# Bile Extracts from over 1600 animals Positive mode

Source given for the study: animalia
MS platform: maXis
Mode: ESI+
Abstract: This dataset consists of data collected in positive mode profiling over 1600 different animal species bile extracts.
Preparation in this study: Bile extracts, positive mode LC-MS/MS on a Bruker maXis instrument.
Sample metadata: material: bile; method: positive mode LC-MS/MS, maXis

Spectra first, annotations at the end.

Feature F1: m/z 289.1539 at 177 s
* Masse 158.0608, Int. 999 (C10H8NO+)
* Masse 243.1502, Int. 432 (C15H19N2O+ loss of CH2O2)
* Masse 130.0644, Int. 255 (C9H8N+)
* Masse 110.0766, Int. 177
* Masse 175.0889, Int. 165
* Masse 241.0961, Int. 163 (C14H13N2O2+ loss of C2H8O)
* Masse 132.0443, Int. 131 (C8H6NO+)
* Masse 289.1576, Int. 115 (C16H21N2O3+ (precursor))
* Masse 144.1000, Int. 95 (C7H14NO2+)
* Masse 244.1502, Int. 94
* Masse 175.1156, Int. 94
* Masse 201.1070, Int. 93
* Masse 156.1055, Int. 91
* Masse 188.0742, Int. 91
* Masse 244.0904, Int. 90
* Masse 191.1256, Int. 89
* Masse 146.0625, Int. 87
* Masse 180.0626, Int. 84
* Masse 98.0965, Int. 82 (C6H12N+)
* Masse 160.0748, Int. 82 (C10H10NO+)
* Masse 228.0762, Int. 82
* Masse 187.0811, Int. 78
Feature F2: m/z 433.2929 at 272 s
* Masse 415.2815, Int. 999 (C26H39O4+ loss of H2O)
* Masse 213.1636, Int. 330 (C16H21+)
* Masse 416.2865, Int. 275
* Masse 199.1496, Int. 253 (C15H19+)
* Masse 227.1787, Int. 226 (C17H23+)
* Masse 253.1965, Int. 226 (C19H25+)
* Masse 145.1007, Int. 210 (C11H13+)
* Masse 255.2076, Int. 201 (C19H27+)
* Masse 159.1145, Int. 197
* Masse 254.2044, Int. 196
* Masse 171.1168, Int. 182 (C13H15+)
* Masse 173.1327, Int. 155 (C13H17+)
* Masse 241.1947, Int. 145 (C18H25+)
* Masse 159.0653, Int. 139
* Masse 239.1809, Int. 112 (C18H23+)
* Masse 215.1778, Int. 110 (C16H23+)
* Masse 147.1185, Int. 110
* Masse 201.1615, Int. 107 (C15H21+)
* Masse 161.1312, Int. 104 (C12H17+)
* Masse 143.0866, Int. 101 (C11H11+)
* Masse 187.1490, Int. 91 (C14H19+)
* Masse 185.1338, Int. 90 (C14H17+)
Feature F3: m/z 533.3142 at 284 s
* Masse 399.3251, Int. 999 (C24H47O2S+)
* Masse 400.3267, Int. 296
* Masse 381.3142, Int. 240 (C24H45OS+)
* Masse 417.3345, Int. 182
* Masse 253.1962, Int. 159
* Masse 255.2105, Int. 92 (C19H27+)
* Masse 227.1785, Int. 86 (C17H23+)
* Masse 213.1627, Int. 85 (C16H21+)
* Masse 281.2266, Int. 78
* Masse 145.1007, Int. 64 (C11H13+)
* Masse 382.3169, Int. 64
* Masse 184.0705, Int. 61
* Masse 159.1176, Int. 58 (C12H15+)
* Masse 241.1963, Int. 56
* Masse 418.3380, Int. 52
* Masse 199.1491, Int. 52
* Masse 215.1795, Int. 52 (C16H23+)
* Masse 401.3300, Int. 49
* Masse 201.1622, Int. 46 (C15H21+)
* Masse 363.3028, Int. 45
* Masse 173.1328, Int. 45 (C13H17+)
* Masse 147.1164, Int. 43 (C11H15+)

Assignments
F1 (289.1539): Likely formula C16H20N2O3 ([M+H]+, ion C16H21N2O3+). (p = 0.90)
F2 (433.2929): Level 3: related to the [M+H-2H2O]+ ion of a known compound, CC(CCCC(=O)O)C1CCC2C3C(O)CC4CC(O)CCC4(C)C3CC(O)C12C, with +CH2O2 (+46.0055 Da). 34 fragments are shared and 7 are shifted. Ion formula C26H41O5+. Treat the relationship as a lead only.
F3 (533.3142): Composition C27H49O8S+; not identified further. Class: Steroids and steroid derivatives. (p = 1.00)
